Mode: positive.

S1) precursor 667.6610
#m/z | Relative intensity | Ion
57.0336 | 10.5 | C3H5O+
57.0699 | 17.3 | C4H9+
69.9318 | 10.0 | 
71.0858 | 10.4 | C5H11+
72.9265 | 10.0 | 
85.1011 | 12.4 | C6H13+
215.2133 | 11.8 | 
230.2064 | 10.6 | 
288.1643 | 12.1 | 
313.2731 | 100.0 | C19H37O3+
497.5122 | 12.9 | 
529.7956 | 12.5 | 
649.6506 | 24.3 | 
-> Composition C43H87O4+; not identified further. Likely class: Glycerolipids.

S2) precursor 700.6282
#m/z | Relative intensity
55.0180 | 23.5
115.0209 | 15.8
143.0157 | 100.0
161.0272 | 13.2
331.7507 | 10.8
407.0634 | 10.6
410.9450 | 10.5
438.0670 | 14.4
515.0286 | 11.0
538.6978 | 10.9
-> No annotation.

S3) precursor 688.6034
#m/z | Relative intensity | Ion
88.9229 | 6.9 | 
135.1713 | 7.7 | 
161.1319 | 9.9 | C12H17+
198.0265 | 7.1 | 
224.9457 | 6.7 | 
369.3499 | 100.0 | C27H45+
542.1277 | 7.0 | 
661.3524 | 8.0 | 
-> CE 20:5, C47H74O2, [M+NH4]+; cholesteryl ester by its class-specific fragments. The chain is known only by its carbons and double bonds.

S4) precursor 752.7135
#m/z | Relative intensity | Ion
56.0579 | 16.8 | 
90.9814 | 17.2 | 
248.1183 | 19.8 | 
252.0737 | 22.5 | 
262.9066 | 100.0 | 
339.2887 | 76.1 | C21H39O3+
453.4281 | 56.1 | C29H57O3+
717.6696 | 86.8 | 
-> DG 18:1_26:0, C47H90O5, [M+NH4]+; diacylglycerol by its class-specific fragments.

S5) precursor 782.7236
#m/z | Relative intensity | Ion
71.0986 | 25.4 | 
169.8134 | 26.3 | 
286.7775 | 29.8 | 
299.2371 | 28.0 | C21H31O+
352.9843 | 29.7 | 
495.4430 | 32.4 | 
509.4527 | 84.4 | C32H61O4+
523.4703 | 100.0 | C33H63O4+
537.4888 | 44.8 | 
779.4553 | 36.0 | 
-> Lipid: TG 45:0 (C48H92O6, [M+NH4]+).

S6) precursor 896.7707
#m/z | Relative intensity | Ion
64.9079 | 11.0 | 
82.9671 | 12.0 | 
115.0542 | 12.2 | C9H7+
118.8392 | 12.7 | 
188.8528 | 14.5 | 
239.2351 | 17.0 | 
313.2720 | 18.4 | C19H37O3+
551.5033 | 100.0 | C35H67O4+
585.4660 | 15.0 | 
623.4979 | 52.1 | 
736.4843 | 16.1 | 
-> triacylglycerol; TG 54:6; C57H98O6; [M+NH4]+. Only the total of carbons and double bonds is known.

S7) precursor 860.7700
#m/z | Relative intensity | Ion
151.1078 | 25.6 | 
159.0217 | 24.2 | 
561.4839 | 100.0 | C36H65O4+
575.4987 | 83.8 | 
589.5140 | 62.8 | 
764.3132 | 35.3 | 
-> [M+NH4]+ of TG 51:3, C54H98O6 (rule-based lipid annotation).

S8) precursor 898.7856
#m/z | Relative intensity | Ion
114.8620 | 12.4 | 
167.0992 | 10.1 | 
198.9371 | 13.2 | 
203.1789 | 22.0 | C15H23+
269.2250 | 14.9 | C20H29+
287.2353 | 20.8 | C20H31O+
313.2722 | 26.8 | C19H37O3+
377.6689 | 11.2 | 
551.4976 | 13.2 | 
577.5176 | 100.0 | C37H69O4+
599.4982 | 33.1 | 
625.5127 | 19.9 | 
817.3905 | 12.8 | 
-> [M+NH4]+ of TG 54:5, C57H100O6 (rule-based lipid annotation).

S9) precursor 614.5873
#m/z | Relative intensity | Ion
58.9905 | 11.3 | 
161.1324 | 13.4 | C12H17+
213.9574 | 11.5 | 
257.1516 | 17.6 | 
331.0156 | 14.0 | 
369.3501 | 100.0 | C27H45+
536.8701 | 16.9 | 
593.2872 | 17.4 | 
-> [M+NH4]+ of CE 14:0, C41H72O2 (rule-based lipid annotation).

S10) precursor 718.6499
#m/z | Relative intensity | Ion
70.9686 | 7.8 | 
135.1157 | 11.2 | C10H15+
139.0034 | 8.9 | 
147.1160 | 10.4 | C11H15+
168.9520 | 9.5 | 
339.0782 | 11.4 | 
369.3490 | 100.0 | C27H45+
-> Lipid: CE 22:4 (C49H80O2, [M+NH4]+).

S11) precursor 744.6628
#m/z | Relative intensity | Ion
161.1322 | 24.4 | C12H17+
192.1695 | 19.9 | 
316.3488 | 20.8 | 
369.3503 | 100.0 | C27H45+
523.3954 | 27.9 | 
-> [M+NH4]+ of CE 24:5, C51H82O2 (rule-based lipid annotation).

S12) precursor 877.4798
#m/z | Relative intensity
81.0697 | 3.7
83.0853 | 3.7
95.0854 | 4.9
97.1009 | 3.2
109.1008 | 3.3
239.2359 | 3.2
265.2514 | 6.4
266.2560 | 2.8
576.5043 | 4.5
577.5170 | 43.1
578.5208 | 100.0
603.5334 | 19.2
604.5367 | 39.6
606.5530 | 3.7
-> No confident match or formula.

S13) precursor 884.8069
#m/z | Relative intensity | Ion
71.0853 | 53.2 | C5H11+
85.1012 | 30.0 | C6H13+
271.7081 | 22.8 | 
417.9066 | 25.1 | 
451.4930 | 22.0 | 
537.5231 | 100.0 | C35H69O3+
611.5367 | 46.7 | C41H71O3+
625.5089 | 30.7 | 
-> C57H106NO5+; most likely C57H102O5 as [M+NH4]+. No structure assigned. Likely class: Glycerolipids.

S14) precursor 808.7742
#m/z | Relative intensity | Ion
57.0337 | 16.8 | C3H5O+
57.0700 | 19.1 | C4H9+
71.0853 | 30.5 | C5H11+
85.1008 | 17.0 | C6H13+
97.1012 | 24.6 | C7H13+
128.9324 | 15.9 | 
205.2213 | 17.9 | 
483.0551 | 16.6 | 
500.1711 | 16.8 | 
509.4892 | 20.7 | C33H65O3+
523.4717 | 31.0 | C33H63O4+
535.5050 | 71.0 | C35H67O3+
549.4817 | 15.9 | 
563.5393 | 100.0 | C37H71O3+
-> C51H102NO5+; most likely C51H98O5 as [M+NH4]+. No structure assigned. Likely class: Glycerolipids.

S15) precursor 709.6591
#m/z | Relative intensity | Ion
59.0605 | 100.0 | C2H7N2+
91.0991 | 7.5 | 
108.8562 | 7.0 | 
164.2017 | 6.2 | 
208.9281 | 7.4 | 
300.8949 | 7.9 | 
313.9313 | 10.7 | 
359.9491 | 7.3 | 
-> Composition C47H85N2O2+; not identified further. This ion alone may not settle the call.

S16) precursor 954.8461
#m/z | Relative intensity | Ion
125.8655 | 33.5 | 
140.1565 | 36.4 | 
160.9595 | 34.0 | 
174.8531 | 34.7 | 
254.9443 | 38.5 | 
292.8283 | 38.4 | 
321.9797 | 37.6 | 
386.8391 | 37.1 | 
454.2599 | 46.3 | 
455.7229 | 48.1 | 
603.5297 | 58.3 | 
605.5504 | 82.6 | C39H73O4+
653.5464 | 89.3 | C43H73O4+
655.5623 | 100.0 | C43H75O4+
-> Lipid: TG 58:5 (C61H108O6, [M+NH4]+).

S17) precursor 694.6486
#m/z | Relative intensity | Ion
92.0323 | 6.5 | 
147.1165 | 11.0 | C11H15+
161.1317 | 12.9 | C12H17+
275.2490 | 8.5 | 
369.3495 | 100.0 | C27H45+
-> CE 20:2, C47H80O2, [M+NH4]+; cholesteryl ester by its class-specific fragments. Double-bond position and branching are not determined.

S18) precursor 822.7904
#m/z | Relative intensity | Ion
71.0857 | 21.9 | C5H11+
85.1007 | 22.7 | C6H13+
95.0858 | 25.7 | C7H11+
116.0154 | 23.4 | 
184.1160 | 26.1 | 
202.9998 | 28.1 | 
270.9358 | 24.1 | 
447.9729 | 26.8 | 
523.5058 | 37.3 | C34H67O3+
549.5225 | 81.2 | C36H69O3+
563.5364 | 100.0 | C37H71O3+
-> C52H104NO5+; most likely C52H100O5 as [M+NH4]+. No structure assigned. Likely class: Glycerolipids.

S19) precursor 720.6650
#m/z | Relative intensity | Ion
56.0558 | 11.9 | 
67.9531 | 10.3 | 
84.9446 | 11.0 | 
90.0203 | 12.0 | 
263.8029 | 14.0 | 
369.3495 | 100.0 | C27H45+
426.8261 | 25.7 | 
524.7985 | 12.8 | 
708.0410 | 14.9 | 
-> Fragments are those of a cholesteryl ester. Mass fits CE 22:3, C49H82O2, as [M+NH4]+.

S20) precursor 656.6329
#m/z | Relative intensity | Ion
52.9351 | 21.0 | 
113.9284 | 26.5 | 
154.9187 | 28.5 | 
306.3824 | 31.1 | 
351.2991 | 31.3 | 
369.3496 | 100.0 | C27H45+
550.7038 | 31.8 | 
-> [M+NH4]+ of CE 17:0, C44H78O2 (rule-based lipid annotation).

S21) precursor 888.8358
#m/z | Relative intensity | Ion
69.0698 | 12.9 | 
71.0854 | 7.4 | C5H11+
72.0943 | 6.1 | 
81.0696 | 6.9 | C6H9+
83.0852 | 12.5 | C6H11+
91.1077 | 5.2 | 
97.1009 | 25.2 | C7H13+
111.1169 | 8.3 | C8H15+
251.7810 | 6.7 | 
303.1409 | 7.4 | 
437.8684 | 6.4 | 
460.0566 | 7.4 | 
589.5538 | 100.0 | C39H73O3+
603.5323 | 17.0 | C39H71O4+
-> Tentative: TG O-54:3 (C57H106O5, [M+NH4]+).

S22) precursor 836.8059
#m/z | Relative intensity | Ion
69.0698 | 4.3 | C5H9+
71.0854 | 23.9 | C5H11+
83.0852 | 5.7 | C6H11+
85.1009 | 17.8 | C6H13+
95.0852 | 3.2 | 
97.1008 | 6.1 | C7H13+
99.1164 | 3.9 | 
111.1163 | 3.6 | 
537.5225 | 37.8 | C35H69O3+
549.4860 | 3.0 | 
551.5027 | 7.0 | C35H67O4+
563.5380 | 100.0 | C37H71O3+
565.5542 | 5.0 | C37H73O3+
577.5168 | 17.0 | 
-> C53H106NO5+; most likely C53H102O5 as [M+NH4]+. No structure assigned. Likely class: Glycerolipids.

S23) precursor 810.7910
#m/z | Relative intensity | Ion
57.0337 | 10.6 | 
57.0700 | 17.5 | 
71.0854 | 23.2 | C5H11+
85.1009 | 19.8 | C6H13+
99.1165 | 3.9 | C7H15+
113.1321 | 2.0 | C8H17+
239.2353 | 2.1 | C16H31O+
537.5224 | 100.0 | C35H69O3+
551.5020 | 16.9 | 
565.5535 | 5.7 | C37H73O3+
-> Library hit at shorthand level: TG O-48:0 | C51H100O5 | [M+NH4]+.

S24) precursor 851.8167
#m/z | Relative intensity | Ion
59.0605 | 100.0 | C2H7N2+
180.8792 | 9.7 | 
254.8286 | 12.2 | 
347.9980 | 13.2 | 
389.8254 | 11.2 | 
421.7673 | 11.9 | 
450.5536 | 13.5 | 
761.7046 | 14.2 | 
-> Composition C53H107N2O5+; not identified further. This ion alone may not settle the call.

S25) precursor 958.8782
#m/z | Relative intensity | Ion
83.0857 | 6.2 | C6H11+
213.1862 | 7.1 | 
232.0600 | 6.9 | 
410.9695 | 6.6 | 
439.2498 | 7.6 | 
603.5342 | 32.5 | C39H71O4+
631.5643 | 69.1 | C41H75O4+
659.5934 | 100.0 | C43H79O4+
696.9951 | 7.2 | 
752.4196 | 8.0 | 
-> [M+NH4]+ of TG 58:3, C61H112O6 (rule-based lipid annotation).

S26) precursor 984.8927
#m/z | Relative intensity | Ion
222.1144 | 8.3 | 
301.9460 | 9.1 | 
326.7467 | 11.1 | 
338.6679 | 8.4 | 
446.1911 | 9.0 | 
450.5298 | 9.4 | 
492.0729 | 10.0 | 
603.5297 | 38.0 | 
631.5624 | 16.2 | C41H75O4+
657.5817 | 9.1 | C43H77O4+
685.6113 | 100.0 | C45H81O4+
-> Level 3: TG 60:4 | C63H114O6 | [M+NH4]+. Only the total of carbons and double bonds is known.

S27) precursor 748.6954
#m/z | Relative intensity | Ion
79.0454 | 15.5 | 
112.9216 | 14.7 | 
123.0346 | 16.3 | 
369.3489 | 100.0 | C27H45+
498.7881 | 21.0 | 
-> cholesteryl ester; CE 24:3; C51H86O2; [M+NH4]+.

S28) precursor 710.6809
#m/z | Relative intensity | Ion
57.0232 | 9.5 | 
135.1168 | 13.2 | C10H15+
163.1467 | 11.5 | C12H19+
259.0297 | 13.1 | 
369.3501 | 100.0 | C27H45+
505.0156 | 14.8 | 
508.3311 | 14.1 | 
601.5707 | 12.2 | 
649.5096 | 13.5 | 
-> cholesteryl ester; CE 21:1; C48H84O2; [M+NH4]+.

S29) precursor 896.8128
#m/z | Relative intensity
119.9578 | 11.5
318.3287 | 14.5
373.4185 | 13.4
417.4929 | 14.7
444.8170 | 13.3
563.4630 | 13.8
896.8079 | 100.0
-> Not annotated.

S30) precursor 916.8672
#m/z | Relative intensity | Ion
68.9302 | 17.6 | 
71.0856 | 45.6 | C5H11+
83.0853 | 24.7 | C6H11+
85.1009 | 31.9 | C6H13+
97.1005 | 30.8 | C7H13+
99.1090 | 17.4 | 
152.1797 | 19.4 | 
312.0292 | 19.5 | 
563.5344 | 96.2 | 
616.2925 | 21.9 | 
617.5847 | 100.0 | C41H77O3+
643.5995 | 53.8 | C43H79O3+
645.6149 | 28.3 | C43H81O3+
657.5760 | 41.3 | 
-> Ion formula probably C59H114NO5+.

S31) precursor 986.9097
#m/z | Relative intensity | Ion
135.0446 | 14.8 | C8H7O2+
170.7917 | 14.6 | 
233.9616 | 17.1 | 
603.5295 | 48.4 | 
631.5653 | 23.9 | C41H75O4+
659.5904 | 38.6 | 
687.6287 | 100.0 | C45H83O4+
932.2520 | 19.1 | 
-> [M+NH4]+ of TG 60:3, C63H116O6 (rule-based lipid annotation).

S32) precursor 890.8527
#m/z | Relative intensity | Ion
69.0698 | 13.2 | C5H9+
71.0855 | 68.7 | C5H11+
85.1009 | 55.9 | C6H13+
97.1008 | 12.0 | C7H13+
157.0280 | 13.9 | 
221.1503 | 11.7 | 
502.6978 | 13.2 | 
537.5206 | 28.2 | C35H69O3+
565.5511 | 40.6 | 
591.5689 | 100.0 | C39H75O3+
603.5312 | 29.2 | 
617.5870 | 86.0 | C41H77O3+
619.5999 | 32.2 | C41H79O3+
660.1917 | 13.8 | 
-> Ion formula probably C57H112NO5+.

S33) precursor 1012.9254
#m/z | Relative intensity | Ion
95.0761 | 16.0 | 
155.8362 | 16.7 | 
444.3099 | 19.3 | C27H42NO4+
603.5368 | 36.5 | 
687.2021 | 28.2 | 
707.4514 | 20.8 | 
713.6398 | 100.0 | C47H85O4+
-> Lipid: TG 62:4 (C65H118O6, [M+NH4]+).

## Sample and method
Organism or sample type: Homo sapiens
Mass spectrometer: Thermo Q Exactive Orbitrap
Preparation in this study: Monophasic extraction of cell plates with butanol-methanol 1:1; reversed-phase Acquity CSH C18 (100 x 2.1 mm, 1.7 um) on Q Exactive Orbitrap, positive mode.
Material: prostate cancer cells
Extract: butanol-methanol 1:1
Strain: CWR22res
Genotype: THEM6 overexpression
Run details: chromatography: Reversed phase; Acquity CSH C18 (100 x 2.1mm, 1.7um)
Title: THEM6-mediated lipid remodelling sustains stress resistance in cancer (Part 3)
